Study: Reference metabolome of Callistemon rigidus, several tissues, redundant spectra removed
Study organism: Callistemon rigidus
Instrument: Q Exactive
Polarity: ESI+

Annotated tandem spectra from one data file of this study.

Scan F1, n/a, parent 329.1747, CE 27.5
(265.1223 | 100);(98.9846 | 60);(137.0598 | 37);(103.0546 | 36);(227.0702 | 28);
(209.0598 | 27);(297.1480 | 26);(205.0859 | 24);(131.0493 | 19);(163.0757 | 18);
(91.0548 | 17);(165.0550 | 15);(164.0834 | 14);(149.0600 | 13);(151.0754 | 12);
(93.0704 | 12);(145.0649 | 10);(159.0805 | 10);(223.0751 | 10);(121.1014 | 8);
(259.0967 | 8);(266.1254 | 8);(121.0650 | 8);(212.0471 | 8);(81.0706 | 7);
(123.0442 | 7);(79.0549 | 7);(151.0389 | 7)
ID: C20H25O4+; most likely C20H24O4 as [M+H]+. No structure assigned.
Peak assignments: 297.1480 C19H21O3+ (CH4O lost); 265.1223 C18H17O2+ (C2H8O2 lost); 259.0967 C15H15O4+ (C5H10 lost); 227.0702 C14H11O3+ (C6H14O lost); 205.0859 C12H13O3+ (C8H12O lost); 165.0550 C9H9O3+ (C11H16O lost); 164.0834 C10H12O2+•; 163.0757 C10H11O2+ (C10H14O2 lost); 159.0805 C11H11O+ (C9H14O3 lost); 151.0754 C9H11O2+ (C11H14O2 lost); 151.0389 C8H7O3+ (C12H18O lost); 149.0600 C9H9O2+ (C11H16O2 lost); 145.0649 C10H9O+ (C10H16O3 lost); 137.0598 C8H9O2+ (C12H16O2 lost); 131.0493 C9H7O+ (C11H18O3 lost); 123.0442 C7H7O2+; 121.1014 C9H13+; 121.0650 C8H9O+; 103.0546 C8H7+; 93.0704 C7H9+; 91.0548 C7H7+; 81.0706 C6H9+; 79.0549 C6H7+

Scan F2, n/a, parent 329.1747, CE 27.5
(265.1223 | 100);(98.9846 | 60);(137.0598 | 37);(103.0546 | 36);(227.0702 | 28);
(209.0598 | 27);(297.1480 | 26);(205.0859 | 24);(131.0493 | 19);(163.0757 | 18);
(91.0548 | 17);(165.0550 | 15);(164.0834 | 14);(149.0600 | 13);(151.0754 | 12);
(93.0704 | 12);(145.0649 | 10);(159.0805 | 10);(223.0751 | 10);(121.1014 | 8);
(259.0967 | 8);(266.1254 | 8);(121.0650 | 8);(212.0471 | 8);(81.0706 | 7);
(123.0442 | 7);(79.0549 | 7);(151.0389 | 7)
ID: C20H25O4+; most likely C20H24O4 as [M+H]+. No structure assigned.
Peak assignments: 297.1480 C19H21O3+ (CH4O lost); 265.1223 C18H17O2+ (C2H8O2 lost); 259.0967 C15H15O4+ (C5H10 lost); 227.0702 C14H11O3+ (C6H14O lost); 205.0859 C12H13O3+ (C8H12O lost); 165.0550 C9H9O3+ (C11H16O lost); 164.0834 C10H12O2+•; 163.0757 C10H11O2+ (C10H14O2 lost); 159.0805 C11H11O+ (C9H14O3 lost); 151.0754 C9H11O2+ (C11H14O2 lost); 151.0389 C8H7O3+ (C12H18O lost); 149.0600 C9H9O2+ (C11H16O2 lost); 145.0649 C10H9O+ (C10H16O3 lost); 137.0598 C8H9O2+ (C12H16O2 lost); 131.0493 C9H7O+ (C11H18O3 lost); 123.0442 C7H7O2+; 121.1014 C9H13+; 121.0650 C8H9O+; 103.0546 C8H7+; 93.0704 C7H9+; 91.0548 C7H7+; 81.0706 C6H9+; 79.0549 C6H7+

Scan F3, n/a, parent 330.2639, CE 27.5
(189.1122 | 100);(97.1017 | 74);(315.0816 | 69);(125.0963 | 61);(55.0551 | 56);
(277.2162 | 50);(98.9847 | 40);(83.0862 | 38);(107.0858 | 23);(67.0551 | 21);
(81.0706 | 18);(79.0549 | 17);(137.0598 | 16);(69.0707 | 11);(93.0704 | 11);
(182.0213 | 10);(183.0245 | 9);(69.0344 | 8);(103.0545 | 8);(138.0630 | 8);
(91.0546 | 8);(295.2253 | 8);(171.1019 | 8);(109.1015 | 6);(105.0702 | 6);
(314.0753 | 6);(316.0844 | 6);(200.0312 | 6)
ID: C18H36NO4+; most likely C18H32O4 as [M+NH4]+. No structure assigned.
Peak assignments: 277.2162 C18H29O2+ (2 H2O + NH3 lost); 189.1122 C9H17O4+ (C9H19N lost); 171.1019 C9H15O3+ (C9H21NO lost); 137.0598 C8H9O2+ (C10H27NO2 lost); 125.0963 C8H13O+; 109.1015 C8H13+; 107.0858 C8H11+; 105.0702 C8H9+; 103.0545 C8H7+; 97.1017 C7H13+; 93.0704 C7H9+; 91.0546 C7H7+; 83.0862 C6H11+; 81.0706 C6H9+; 79.0549 C6H7+; 69.0707 C5H9+; 69.0344 C4H5O+; 67.0551 C5H7+; 55.0551 C4H7+

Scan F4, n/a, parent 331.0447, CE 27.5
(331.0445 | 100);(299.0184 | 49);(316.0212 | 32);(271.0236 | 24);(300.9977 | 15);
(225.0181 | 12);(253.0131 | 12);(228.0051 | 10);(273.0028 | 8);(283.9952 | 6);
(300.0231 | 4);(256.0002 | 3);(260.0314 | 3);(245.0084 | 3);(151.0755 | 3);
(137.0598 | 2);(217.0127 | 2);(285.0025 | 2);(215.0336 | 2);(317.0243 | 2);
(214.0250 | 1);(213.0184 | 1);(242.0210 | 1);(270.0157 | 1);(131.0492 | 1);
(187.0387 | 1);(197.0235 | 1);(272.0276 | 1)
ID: Ion formula C16H11O8+; adduct and structure open.
Peak assignments: 331.0445 C16H11O8+ precursor; 316.0212 C15H8O8+•

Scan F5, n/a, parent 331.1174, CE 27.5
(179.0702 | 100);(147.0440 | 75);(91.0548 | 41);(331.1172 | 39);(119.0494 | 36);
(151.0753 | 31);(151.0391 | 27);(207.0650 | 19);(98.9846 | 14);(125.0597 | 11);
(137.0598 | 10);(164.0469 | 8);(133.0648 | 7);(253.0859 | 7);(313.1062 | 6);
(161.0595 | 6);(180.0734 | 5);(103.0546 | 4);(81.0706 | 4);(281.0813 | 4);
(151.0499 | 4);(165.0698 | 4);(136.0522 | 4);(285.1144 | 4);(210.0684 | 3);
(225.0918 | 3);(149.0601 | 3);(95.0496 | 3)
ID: C18H19O6+; most likely C18H18O6 as [M+H]+. No structure assigned.
Peak assignments: 331.1172 C18H19O6+ precursor; 281.0813 C17H13O4+ (CH6O2 lost); 253.0859 C16H13O3+ (C2H6O3 lost); 207.0650 C11H11O4+ (C7H8O2 lost); 179.0702 C10H11O3+ (C8H8O3 lost); 161.0595 C10H9O2+ (C8H10O4 lost); 151.0753 C9H11O2+ (C9H8O4 lost); 151.0391 C8H7O3+ (C10H12O3 lost); 147.0440 C9H7O2+ (C9H12O4 lost); 137.0598 C8H9O2+ (C10H10O4 lost); 133.0648 C9H9O+ (C9H10O5 lost); 125.0597 C7H9O2+; 119.0494 C8H7O+; 103.0546 C8H7+; 91.0548 C7H7+; 81.0706 C6H9+

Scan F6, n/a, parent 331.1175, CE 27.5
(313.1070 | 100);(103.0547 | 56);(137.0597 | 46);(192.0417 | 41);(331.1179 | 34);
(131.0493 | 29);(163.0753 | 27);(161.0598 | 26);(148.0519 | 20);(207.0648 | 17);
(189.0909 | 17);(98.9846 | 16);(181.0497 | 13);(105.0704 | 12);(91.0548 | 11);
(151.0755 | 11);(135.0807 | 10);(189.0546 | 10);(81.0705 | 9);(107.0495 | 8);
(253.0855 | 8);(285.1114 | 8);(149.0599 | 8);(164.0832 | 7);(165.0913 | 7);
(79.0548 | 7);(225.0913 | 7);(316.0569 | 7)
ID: C18H19O6+; most likely C18H18O6 as [M+H]+. No structure assigned.
Peak assignments: 331.1179 C18H19O6+ precursor; 313.1070 C18H17O5+ (H2O lost); 253.0855 C16H13O3+ (C2H6O3 lost); 225.0913 C15H13O2+ (C3H6O4 lost); 207.0648 C11H11O4+ (C7H8O2 lost); 192.0417 C10H8O4+•; 189.0909 C12H13O2+ (C6H6O4 lost); 189.0546 C11H9O3+ (C7H10O3 lost); 181.0497 C9H9O4+ (C9H10O2 lost); 165.0913 C10H13O2+ (C8H6O4 lost); 163.0753 C10H11O2+ (C8H8O4 lost); 161.0598 C10H9O2+ (C8H10O4 lost); 151.0755 C9H11O2+ (C9H8O4 lost); 149.0599 C9H9O2+ (C9H10O4 lost); 148.0519 C9H8O2+•; 137.0597 C8H9O2+ (C10H10O4 lost); 135.0807 C9H11O+ (C9H8O5 lost); 131.0493 C9H7O+; 107.0495 C7H7O+; 105.0704 C8H9+; 103.0547 C8H7+; 91.0548 C7H7+; 81.0705 C6H9+; 79.0548 C6H7+
Candidates for C18H18O6 [M+H]+, with the chance of each: COc1cc(C2Oc3c(OC)cc(C(=O)O)cc3C2C)ccc1O 0.35; other 0.65

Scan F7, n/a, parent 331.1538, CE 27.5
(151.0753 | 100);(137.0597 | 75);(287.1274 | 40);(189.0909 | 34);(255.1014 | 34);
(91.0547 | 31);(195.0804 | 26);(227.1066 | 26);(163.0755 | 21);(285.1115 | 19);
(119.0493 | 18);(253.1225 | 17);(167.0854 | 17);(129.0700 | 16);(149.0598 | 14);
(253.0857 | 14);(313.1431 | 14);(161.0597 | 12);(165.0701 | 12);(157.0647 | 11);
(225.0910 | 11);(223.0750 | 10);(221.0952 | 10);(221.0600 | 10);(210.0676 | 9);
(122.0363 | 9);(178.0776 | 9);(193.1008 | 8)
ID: Ion formula C19H23O5+; adduct and structure open.
Peak assignments: 313.1431 C19H21O4+ (H2O lost); 287.1274 C17H19O4+ (C2H4O lost); 285.1115 C17H17O4+ (C2H6O lost); 255.1014 C16H15O3+ (C3H8O2 lost); 253.1225 C17H17O2+ (C2H6O3 lost); 253.0857 C16H13O3+ (C3H10O2 lost); 227.1066 C15H15O2+ (C4H8O3 lost); 225.0910 C15H13O2+ (C4H10O3 lost); 195.0804 C14H11O+ (C5H12O4 lost); 193.1008 C15H13+ (C4H10O5 lost); 189.0909 C12H13O2+ (C7H10O3 lost); 167.0854 C13H11+ (C6H12O5 lost); 165.0701 C13H9+ (C6H14O5 lost); 163.0755 C10H11O2+ (C9H12O3 lost); 161.0597 C10H9O2+ (C9H14O3 lost); 157.0647 C11H9O+ (C8H14O4 lost); 151.0753 C9H11O2+ (C10H12O3 lost); 149.0598 C9H9O2+ (C10H14O3 lost); 137.0597 C8H9O2+ (C11H14O3 lost); 129.0700 C10H9+; 119.0493 C8H7O+; 91.0547 C7H7+

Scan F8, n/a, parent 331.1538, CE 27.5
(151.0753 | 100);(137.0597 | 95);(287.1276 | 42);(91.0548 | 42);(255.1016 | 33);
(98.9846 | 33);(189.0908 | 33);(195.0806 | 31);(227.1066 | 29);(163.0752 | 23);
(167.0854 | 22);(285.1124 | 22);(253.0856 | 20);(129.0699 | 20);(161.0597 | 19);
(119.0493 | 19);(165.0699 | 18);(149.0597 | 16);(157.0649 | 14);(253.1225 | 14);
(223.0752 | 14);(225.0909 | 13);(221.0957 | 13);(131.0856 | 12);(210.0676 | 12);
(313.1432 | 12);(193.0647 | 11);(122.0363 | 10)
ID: Ion formula C19H23O5+; adduct and structure open.
Peak assignments: 313.1432 C19H21O4+ (H2O lost); 287.1276 C17H19O4+ (C2H4O lost); 285.1124 C17H17O4+ (C2H6O lost); 255.1016 C16H15O3+ (C3H8O2 lost); 253.1225 C17H17O2+ (C2H6O3 lost); 253.0856 C16H13O3+ (C3H10O2 lost); 227.1066 C15H15O2+ (C4H8O3 lost); 225.0909 C15H13O2+ (C4H10O3 lost); 221.0957 C16H13O+ (C3H10O4 lost); 210.0676 C14H10O2+•; 195.0806 C14H11O+ (C5H12O4 lost); 189.0908 C12H13O2+ (C7H10O3 lost); 167.0854 C13H11+ (C6H12O5 lost); 165.0699 C13H9+ (C6H14O5 lost); 163.0752 C10H11O2+ (C9H12O3 lost); 161.0597 C10H9O2+ (C9H14O3 lost); 157.0649 C11H9O+ (C8H14O4 lost); 151.0753 C9H11O2+ (C10H12O3 lost); 149.0597 C9H9O2+ (C10H14O3 lost); 137.0597 C8H9O2+ (C11H14O3 lost); 131.0856 C10H11+; 129.0699 C10H9+; 119.0493 C8H7O+; 91.0548 C7H7+

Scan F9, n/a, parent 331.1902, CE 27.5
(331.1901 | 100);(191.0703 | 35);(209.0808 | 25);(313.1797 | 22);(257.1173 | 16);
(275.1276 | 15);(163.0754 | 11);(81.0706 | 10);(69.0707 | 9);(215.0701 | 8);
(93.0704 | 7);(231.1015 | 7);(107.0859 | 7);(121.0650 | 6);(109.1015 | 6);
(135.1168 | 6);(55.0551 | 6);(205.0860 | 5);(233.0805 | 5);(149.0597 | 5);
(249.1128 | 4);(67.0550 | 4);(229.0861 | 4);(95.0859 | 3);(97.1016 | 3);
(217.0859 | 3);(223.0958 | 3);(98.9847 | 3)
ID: Ion formula C20H27O4+; adduct and structure open.
Peak assignments: 331.1901 C20H27O4+ precursor; 313.1797 C20H25O3+ (H2O lost); 275.1276 C16H19O4+ (C4H8 lost); 257.1173 C16H17O3+ (C4H10O lost); 249.1128 C14H17O4+ (C6H10 lost); 233.0805 C13H13O4+ (C7H14 lost); 231.1015 C14H15O3+ (C6H12O lost); 229.0861 C14H13O3+ (C6H14O lost); 223.0958 C12H15O4+ (C8H12 lost); 217.0859 C13H13O3+ (C7H14O lost); 215.0701 C13H11O3+ (C7H16O lost); 209.0808 C11H13O4+ (C9H14 lost); 205.0860 C12H13O3+ (C8H14O lost); 191.0703 C11H11O3+ (C9H16O lost); 163.0754 C10H11O2+ (C10H16O2 lost); 149.0597 C9H9O2+ (C11H18O2 lost); 135.1168 C10H15+ (C10H12O4 lost); 121.0650 C8H9O+; 109.1015 C8H13+; 107.0859 C8H11+; 97.1016 C7H13+; 95.0859 C7H11+; 93.0704 C7H9+; 81.0706 C6H9+; 69.0707 C5H9+; 67.0550 C5H7+; 55.0551 C4H7+

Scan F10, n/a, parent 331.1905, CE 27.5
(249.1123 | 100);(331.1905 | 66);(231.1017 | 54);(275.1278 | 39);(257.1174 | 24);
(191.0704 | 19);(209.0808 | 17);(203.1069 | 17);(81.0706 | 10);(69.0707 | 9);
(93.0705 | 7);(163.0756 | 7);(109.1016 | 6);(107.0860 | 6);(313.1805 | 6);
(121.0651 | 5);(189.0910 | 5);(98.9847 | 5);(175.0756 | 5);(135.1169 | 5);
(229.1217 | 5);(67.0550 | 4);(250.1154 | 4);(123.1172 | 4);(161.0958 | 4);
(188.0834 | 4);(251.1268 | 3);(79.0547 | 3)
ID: Ion formula C20H27O4+; adduct and structure open.
Peak assignments: 331.1905 C20H27O4+ precursor; 313.1805 C20H25O3+ (H2O lost); 275.1278 C16H19O4+ (C4H8 lost); 257.1174 C16H17O3+ (C4H10O lost); 249.1123 C14H17O4+ (C6H10 lost); 231.1017 C14H15O3+ (C6H12O lost); 229.1217 C15H17O2+ (C5H10O2 lost); 209.0808 C11H13O4+ (C9H14 lost); 203.1069 C13H15O2+ (C7H12O2 lost); 191.0704 C11H11O3+ (C9H16O lost); 189.0910 C12H13O2+ (C8H14O2 lost); 175.0756 C11H11O2+ (C9H16O2 lost); 163.0756 C10H11O2+ (C10H16O2 lost); 161.0958 C11H13O+ (C9H14O3 lost); 135.1169 C10H15+ (C10H12O4 lost); 123.1172 C9H15+; 121.0651 C8H9O+; 109.1016 C8H13+; 107.0860 C8H11+; 93.0705 C7H9+; 81.0706 C6H9+; 69.0707 C5H9+; 67.0550 C5H7+

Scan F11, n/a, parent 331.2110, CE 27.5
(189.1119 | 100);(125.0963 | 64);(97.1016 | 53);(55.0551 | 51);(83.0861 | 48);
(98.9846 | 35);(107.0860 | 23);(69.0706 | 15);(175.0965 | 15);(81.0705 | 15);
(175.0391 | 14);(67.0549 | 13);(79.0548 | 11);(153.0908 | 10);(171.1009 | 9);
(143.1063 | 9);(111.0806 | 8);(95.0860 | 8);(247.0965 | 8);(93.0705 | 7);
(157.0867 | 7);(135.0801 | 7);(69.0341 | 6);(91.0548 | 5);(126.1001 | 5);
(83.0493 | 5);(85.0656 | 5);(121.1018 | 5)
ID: C17H31O6+; most likely C17H30O6 as [M+H]+. No structure assigned.
Peak assignments: 189.1119 C9H17O4+ (C8H14O2 lost); 175.0965 C8H15O4+ (C9H16O2 lost); 171.1009 C9H15O3+ (C8H16O3 lost); 157.0867 C8H13O3+ (C9H18O3 lost); 153.0908 C9H13O2+ (C8H18O4 lost); 143.1063 C8H15O2+ (C9H16O4 lost); 135.0801 C9H11O+ (C8H20O5 lost); 125.0963 C8H13O+; 121.1018 C9H13+; 111.0806 C7H11O+; 107.0860 C8H11+; 97.1016 C7H13+; 95.0860 C7H11+; 93.0705 C7H9+; 91.0548 C7H7+; 85.0656 C5H9O+; 83.0861 C6H11+; 83.0493 C5H7O+; 81.0705 C6H9+; 79.0548 C6H7+; 69.0706 C5H9+; 69.0341 C4H5O+; 67.0549 C5H7+; 55.0551 C4H7+
Candidates for C17H30O6 [M+H]+, with the chance of each: O=C(O)CCCCCCCOC(=O)CCCCCCCC(=O)O (in silico) 0.10; other 0.90

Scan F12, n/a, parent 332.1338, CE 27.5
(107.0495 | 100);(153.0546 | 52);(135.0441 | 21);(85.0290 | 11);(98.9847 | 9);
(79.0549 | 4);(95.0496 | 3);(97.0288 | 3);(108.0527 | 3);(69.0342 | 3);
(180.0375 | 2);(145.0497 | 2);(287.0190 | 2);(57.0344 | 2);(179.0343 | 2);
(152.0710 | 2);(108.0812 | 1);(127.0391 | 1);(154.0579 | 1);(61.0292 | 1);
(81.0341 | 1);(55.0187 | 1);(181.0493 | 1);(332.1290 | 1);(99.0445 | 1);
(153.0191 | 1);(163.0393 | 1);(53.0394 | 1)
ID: C14H22NO8+; most likely C14H18O8 as [M+NH4]+. No structure assigned.
Peak assignments: 153.0546 C8H9O3+ (C6H13NO5 lost); 135.0441 C8H7O2+ (C6H15NO6 lost); 107.0495 C7H7O+; 85.0290 C4H5O2+

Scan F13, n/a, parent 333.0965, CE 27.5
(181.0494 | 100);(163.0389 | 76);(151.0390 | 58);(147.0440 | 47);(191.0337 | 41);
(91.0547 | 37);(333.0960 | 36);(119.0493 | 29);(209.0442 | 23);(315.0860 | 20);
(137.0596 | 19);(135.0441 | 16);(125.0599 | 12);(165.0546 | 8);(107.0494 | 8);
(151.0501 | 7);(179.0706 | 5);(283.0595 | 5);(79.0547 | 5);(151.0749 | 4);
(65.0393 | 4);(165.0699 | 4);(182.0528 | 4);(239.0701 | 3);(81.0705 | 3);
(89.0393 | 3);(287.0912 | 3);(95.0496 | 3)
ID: C17H17O7+; most likely C17H16O7 as [M+H]+. No structure assigned.
Peak assignments: 333.0960 C17H17O7+ precursor; 315.0860 C17H15O6+ (H2O lost); 283.0595 C16H11O5+ (CH6O2 lost); 209.0442 C10H9O5+ (C7H8O2 lost); 191.0337 C10H7O4+ (C7H10O3 lost); 181.0494 C9H9O4+ (C8H8O3 lost); 179.0706 C10H11O3+ (C7H6O4 lost); 165.0546 C9H9O3+ (C8H8O4 lost); 163.0389 C9H7O3+ (C8H10O4 lost); 151.0749 C9H11O2+ (C8H6O5 lost); 151.0390 C8H7O3+ (C9H10O4 lost); 147.0440 C9H7O2+ (C8H10O5 lost); 137.0596 C8H9O2+ (C9H8O5 lost); 135.0441 C8H7O2+ (C9H10O5 lost); 125.0599 C7H9O2+; 119.0493 C8H7O+; 107.0494 C7H7O+; 91.0547 C7H7+; 79.0547 C6H7+

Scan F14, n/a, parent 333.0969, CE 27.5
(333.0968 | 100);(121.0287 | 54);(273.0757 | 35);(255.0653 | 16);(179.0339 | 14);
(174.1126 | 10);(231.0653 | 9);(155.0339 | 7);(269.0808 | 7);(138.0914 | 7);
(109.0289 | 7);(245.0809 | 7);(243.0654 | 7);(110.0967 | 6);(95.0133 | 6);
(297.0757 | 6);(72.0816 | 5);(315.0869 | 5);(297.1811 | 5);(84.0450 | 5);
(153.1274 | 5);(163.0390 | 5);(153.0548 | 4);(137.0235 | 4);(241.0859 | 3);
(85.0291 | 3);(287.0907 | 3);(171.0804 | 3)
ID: C17H17O7+; most likely C17H16O7 as [M+H]+. No structure assigned.
Peak assignments: 333.0968 C17H17O7+ precursor; 315.0869 C17H15O6+ (H2O lost); 297.0757 C17H13O5+ (2 H2O lost); 287.0907 C16H15O5+ (CH2O2 lost); 273.0757 C15H13O5+ (C2H4O2 lost); 269.0808 C16H13O4+ (CH2O2 + H2O lost); 255.0653 C15H11O4+ (C2H6O3 lost); 245.0809 C14H13O4+ (C3H4O3 lost); 243.0654 C14H11O4+ (C3H6O3 lost); 241.0859 C15H13O3+ (C2H4O4 lost); 231.0653 C13H11O4+ (C4H6O3 lost); 179.0339 C9H7O4+ (C8H10O3 lost); 171.0804 C12H11O+ (C5H6O6 lost); 163.0390 C9H7O3+ (C8H10O4 lost); 155.0339 C7H7O4+ (C10H10O3 lost); 153.0548 C8H9O3+ (C9H8O4 lost); 137.0235 C7H5O3+ (C10H12O4 lost); 121.0287 C7H5O2+; 109.0289 C6H5O2+; 95.0133 C5H3O2+; 85.0291 C4H5O2+

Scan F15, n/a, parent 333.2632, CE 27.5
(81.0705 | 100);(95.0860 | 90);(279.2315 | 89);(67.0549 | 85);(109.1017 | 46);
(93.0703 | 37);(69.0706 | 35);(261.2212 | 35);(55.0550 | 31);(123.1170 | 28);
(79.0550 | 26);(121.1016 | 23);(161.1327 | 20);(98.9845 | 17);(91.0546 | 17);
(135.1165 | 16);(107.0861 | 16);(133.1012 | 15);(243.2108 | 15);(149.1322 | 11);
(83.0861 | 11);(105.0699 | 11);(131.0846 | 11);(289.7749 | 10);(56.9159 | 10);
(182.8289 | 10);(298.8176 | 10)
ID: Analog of 13,14-dihydro Prostaglandin F1-alpha (CCCCCC(O)CCC1C(O)CC(O)C1CCCCCCC(=O)O); mass difference -26.0157, -C2H2. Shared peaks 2, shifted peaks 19. That gives C18H36O5 ([M+H]+). Treat the relationship as a lead only.
Peak assignments: 279.2315 C18H31O2+ (3 H2O lost); 261.2212 C18H29O+ (H8O4 lost); 243.2108 C18H27+ (H10O5 lost); 161.1327 C12H17+ (C6H20O5 lost); 149.1322 C11H17+ (C7H20O5 lost); 135.1165 C10H15+ (C8H22O5 lost); 133.1012 C10H13+; 123.1170 C9H15+; 121.1016 C9H13+; 109.1017 C8H13+; 107.0861 C8H11+; 105.0699 C8H9+; 95.0860 C7H11+; 93.0703 C7H9+; 91.0546 C7H7+; 83.0861 C6H11+; 81.0705 C6H9+; 79.0550 C6H7+; 69.0706 C5H9+; 67.0549 C5H7+; 55.0550 C4H7+

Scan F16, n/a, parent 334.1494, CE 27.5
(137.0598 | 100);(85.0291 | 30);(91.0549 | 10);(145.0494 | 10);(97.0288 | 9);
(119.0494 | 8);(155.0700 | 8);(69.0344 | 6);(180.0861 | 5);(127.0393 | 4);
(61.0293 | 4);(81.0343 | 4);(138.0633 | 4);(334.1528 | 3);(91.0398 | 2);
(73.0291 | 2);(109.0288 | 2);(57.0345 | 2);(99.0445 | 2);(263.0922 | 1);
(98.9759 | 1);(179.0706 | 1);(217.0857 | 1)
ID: C14H24NO8+; most likely C14H20O8 as [M+NH4]+. No structure assigned. Likely class: Organooxygen compounds.
Peak assignments: 334.1528 C14H24NO8+ precursor; 180.0861 C6H14NO5+ (C8H10O3 lost); 155.0700 C8H11O3+ (C6H13NO5 lost); 145.0494 C6H9O4+ (C8H15NO4 lost); 137.0598 C8H9O2+ (C6H15NO6 lost); 127.0393 C6H7O3+; 119.0494 C8H7O+; 97.0288 C5H5O2+; 91.0549 C7H7+; 85.0291 C4H5O2+; 69.0344 C4H5O+
Candidates for C14H20O8 [M+NH4]+, with the chance of each: 2-Hydroxy-4-(2-hydroxyethyl)phenyl-beta-D-glucopyranoside, OCCc1ccc(OC2OC(CO)C(O)C(O)C2O)c(O)c1 0.20; Cimidahurinine, OCCc1ccc(O)c(OC2OC(CO)C(O)C(O)C2O)c1 0.09; other 0.71

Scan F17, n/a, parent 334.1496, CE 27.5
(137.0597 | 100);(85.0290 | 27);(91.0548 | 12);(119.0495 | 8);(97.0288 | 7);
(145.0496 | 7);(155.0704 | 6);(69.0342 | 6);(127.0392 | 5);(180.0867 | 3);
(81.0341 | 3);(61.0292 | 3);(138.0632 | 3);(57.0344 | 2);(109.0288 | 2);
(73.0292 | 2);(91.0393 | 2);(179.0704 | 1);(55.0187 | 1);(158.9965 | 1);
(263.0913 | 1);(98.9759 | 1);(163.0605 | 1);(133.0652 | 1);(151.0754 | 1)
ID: C14H24NO8+; most likely C14H20O8 as [M+NH4]+. No structure assigned. Likely class: Organooxygen compounds.
Peak assignments: 155.0704 C8H11O3+ (C6H13NO5 lost); 145.0496 C6H9O4+ (C8H15NO4 lost); 137.0597 C8H9O2+ (C6H15NO6 lost); 127.0392 C6H7O3+; 119.0495 C8H7O+; 97.0288 C5H5O2+; 91.0548 C7H7+; 85.0290 C4H5O2+; 69.0342 C4H5O+
Candidates for C14H20O8 [M+NH4]+, with the chance of each: 2-Hydroxy-4-(2-hydroxyethyl)phenyl-beta-D-glucopyranoside, OCCc1ccc(OC2OC(CO)C(O)C(O)C2O)c(O)c1 0.20; Cimidahurinine, OCCc1ccc(O)c(OC2OC(CO)C(O)C(O)C2O)c1 0.09; other 0.71

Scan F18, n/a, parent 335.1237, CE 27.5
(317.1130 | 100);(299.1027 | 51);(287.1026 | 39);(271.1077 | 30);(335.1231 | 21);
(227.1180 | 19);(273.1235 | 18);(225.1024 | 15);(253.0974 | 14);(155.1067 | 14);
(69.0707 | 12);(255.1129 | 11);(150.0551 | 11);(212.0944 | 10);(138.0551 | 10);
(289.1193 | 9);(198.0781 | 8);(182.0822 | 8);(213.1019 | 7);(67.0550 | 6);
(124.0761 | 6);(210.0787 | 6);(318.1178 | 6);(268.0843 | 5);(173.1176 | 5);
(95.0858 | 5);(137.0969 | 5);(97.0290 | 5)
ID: C16H19N2O6+; most likely C16H18N2O6 as [M+H]+. No structure assigned.
Peak assignments: 335.1231 C16H19N2O6+ precursor; 317.1130 C16H17N2O5+ (H2O lost); 299.1027 C16H15N2O4+ (2 H2O lost); 289.1193 C15H17N2O4+ (CH2O2 lost); 287.1026 C15H15N2O4+ (CH4O2 lost); 273.1235 C15H17N2O3+ (CH2O3 lost); 271.1077 C15H15N2O3+ (CH2O2 + H2O lost); 255.1129 C15H15N2O2+ (CH4O4 lost); 253.0974 C15H13N2O2+ (CH6O4 lost); 227.1180 C14H15N2O+ (C2H4O5 lost); 225.1024 C14H13N2O+ (C2H6O5 lost); 213.1019 C13H13N2O+ (C3H6O5 lost); 212.0944 C13H12N2O+•; 182.0822 C9H12NO3+ (C7H7NO3 lost); 155.1067 C9H15O2+ (C7H4N2O4 lost); 150.0551 C8H8NO2+ (C8H11NO4 lost); 138.0551 C7H8NO2+ (C9H11NO4 lost); 137.0969 C9H13O+ (C7H6N2O5 lost); 124.0761 C7H10NO+; 97.0290 C5H5O2+; 95.0858 C7H11+; 69.0707 C5H9+; 67.0550 C5H7+

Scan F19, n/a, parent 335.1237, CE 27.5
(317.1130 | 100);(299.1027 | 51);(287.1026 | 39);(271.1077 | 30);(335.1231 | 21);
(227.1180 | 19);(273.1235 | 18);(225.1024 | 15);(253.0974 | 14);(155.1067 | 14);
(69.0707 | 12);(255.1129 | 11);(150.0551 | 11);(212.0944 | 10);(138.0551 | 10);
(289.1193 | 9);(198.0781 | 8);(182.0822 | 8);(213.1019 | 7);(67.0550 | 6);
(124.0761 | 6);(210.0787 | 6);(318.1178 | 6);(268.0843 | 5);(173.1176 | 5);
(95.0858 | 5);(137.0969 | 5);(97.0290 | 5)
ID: C16H19N2O6+; most likely C16H18N2O6 as [M+H]+. No structure assigned.
Peak assignments: 335.1231 C16H19N2O6+ precursor; 317.1130 C16H17N2O5+ (H2O lost); 299.1027 C16H15N2O4+ (2 H2O lost); 289.1193 C15H17N2O4+ (CH2O2 lost); 287.1026 C15H15N2O4+ (CH4O2 lost); 273.1235 C15H17N2O3+ (CH2O3 lost); 271.1077 C15H15N2O3+ (CH2O2 + H2O lost); 255.1129 C15H15N2O2+ (CH4O4 lost); 253.0974 C15H13N2O2+ (CH6O4 lost); 227.1180 C14H15N2O+ (C2H4O5 lost); 225.1024 C14H13N2O+ (C2H6O5 lost); 213.1019 C13H13N2O+ (C3H6O5 lost); 212.0944 C13H12N2O+•; 182.0822 C9H12NO3+ (C7H7NO3 lost); 155.1067 C9H15O2+ (C7H4N2O4 lost); 150.0551 C8H8NO2+ (C8H11NO4 lost); 138.0551 C7H8NO2+ (C9H11NO4 lost); 137.0969 C9H13O+ (C7H6N2O5 lost); 124.0761 C7H10NO+; 97.0290 C5H5O2+; 95.0858 C7H11+; 69.0707 C5H9+; 67.0550 C5H7+

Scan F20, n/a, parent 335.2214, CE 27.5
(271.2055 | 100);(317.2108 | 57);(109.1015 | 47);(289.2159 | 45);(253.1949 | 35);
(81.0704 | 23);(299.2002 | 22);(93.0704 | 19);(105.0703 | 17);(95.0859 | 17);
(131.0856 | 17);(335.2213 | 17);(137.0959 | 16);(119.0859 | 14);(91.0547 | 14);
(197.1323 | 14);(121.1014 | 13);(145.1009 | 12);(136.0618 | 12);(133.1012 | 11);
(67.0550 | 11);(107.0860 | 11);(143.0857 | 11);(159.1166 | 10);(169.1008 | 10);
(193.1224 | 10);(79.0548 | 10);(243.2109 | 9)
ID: C20H31O4+; most likely C20H30O4 as [M+H]+. No structure assigned.
Peak assignments: 335.2213 C20H31O4+ precursor; 317.2108 C20H29O3+ (H2O lost); 299.2002 C20H27O2+ (2 H2O lost); 289.2159 C19H29O2+ (CH2O2 lost); 271.2055 C19H27O+ (CH2O2 + H2O lost); 253.1949 C19H25+ (CH6O4 lost); 243.2109 C18H27+ (C2H4O4 lost); 193.1224 C12H17O2+ (C8H14O2 lost); 169.1008 C13H13+ (C7H18O4 lost); 159.1166 C12H15+ (C8H16O4 lost); 145.1009 C11H13+ (C9H18O4 lost); 143.0857 C11H11+ (C9H20O4 lost); 137.0959 C9H13O+ (C11H18O3 lost); 133.1012 C10H13+; 131.0856 C10H11+; 121.1014 C9H13+; 119.0859 C9H11+; 109.1015 C8H13+; 107.0860 C8H11+; 105.0703 C8H9+; 95.0859 C7H11+; 93.0704 C7H9+; 91.0547 C7H7+; 81.0704 C6H9+; 79.0548 C6H7+; 67.0550 C5H7+
Candidates for C20H30O4 [M+H]+, with the chance of each: C=CC1(C)CC(O)C2(CCC3C(C)(C(=O)O)CCCC3(C)C2=O)C1 0.09; 8alpha-8-Hydroxy-12-oxo-13-abieten-18-oic acid, CC(C)C1=CC2(O)CCC3C(C)(C(=O)O)CCCC3(C)C2CC1=O 0.07; other 0.84

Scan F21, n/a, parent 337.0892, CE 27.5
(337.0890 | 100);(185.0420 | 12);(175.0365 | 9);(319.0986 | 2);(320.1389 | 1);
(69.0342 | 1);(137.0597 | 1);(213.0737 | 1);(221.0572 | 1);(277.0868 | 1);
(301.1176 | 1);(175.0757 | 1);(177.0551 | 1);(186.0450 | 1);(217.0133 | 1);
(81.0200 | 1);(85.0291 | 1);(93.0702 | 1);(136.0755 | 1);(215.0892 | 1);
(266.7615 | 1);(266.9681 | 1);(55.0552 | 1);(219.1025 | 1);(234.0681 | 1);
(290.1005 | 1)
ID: C14H18NaO8+; most likely C14H18O8 as [M+Na]+. No structure assigned.
Peak assignments: 337.0890 C14H18NaO8+ precursor; 219.1025 C13H15O3+ (CH3NaO5 lost); 213.0737 C8H14NaO5+ (C6H4O3 lost); 185.0420 C6H10NaO5+ (C8H8O3 lost); 177.0551 C10H9O3+ (C4H9NaO5 lost); 175.0757 C11H11O2+ (C3H7NaO6 lost); 175.0365 C8H8NaO3+ (C6H10O5 lost); 137.0597 C8H9O2+; 93.0702 C7H9+; 85.0291 C4H5O2+; 69.0342 C4H5O+; 55.0552 C4H7+

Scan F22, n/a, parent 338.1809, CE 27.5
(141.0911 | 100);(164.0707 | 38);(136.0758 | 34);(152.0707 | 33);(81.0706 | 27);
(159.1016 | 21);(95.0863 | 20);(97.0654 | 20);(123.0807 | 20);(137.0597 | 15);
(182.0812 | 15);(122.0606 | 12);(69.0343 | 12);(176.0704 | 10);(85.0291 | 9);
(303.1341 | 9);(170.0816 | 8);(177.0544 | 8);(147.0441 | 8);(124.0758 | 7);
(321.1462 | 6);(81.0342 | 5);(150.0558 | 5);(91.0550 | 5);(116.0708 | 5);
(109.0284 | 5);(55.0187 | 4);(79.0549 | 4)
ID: Ion formula C14H28NO8+; adduct and structure open.
Peak assignments: 182.0812 C9H12NO3+ (C5H16O5 lost); 177.0544 C10H9O3+ (C4H19NO5 lost); 176.0704 C10H10NO2+ (C4H18O6 lost); 170.0816 C8H12NO3+ (C6H16O5 lost); 164.0707 C9H10NO2+ (C5H18O6 lost); 159.1016 C8H15O3+ (C6H13NO5 lost); 152.0707 C8H10NO2+ (C6H18O6 lost); 150.0558 C8H8NO2+ (C6H20O6 lost); 147.0441 C9H7O2+ (C5H21NO6 lost); 141.0911 C8H13O2+ (C6H15NO6 lost); 137.0597 C8H9O2+; 123.0807 C8H11O+; 109.0284 C6H5O2+; 97.0654 C6H9O+; 95.0863 C7H11+; 91.0550 C7H7+; 85.0291 C4H5O2+; 81.0706 C6H9+; 81.0342 C5H5O+; 79.0549 C6H7+; 69.0343 C4H5O+; 55.0187 C3H3O+
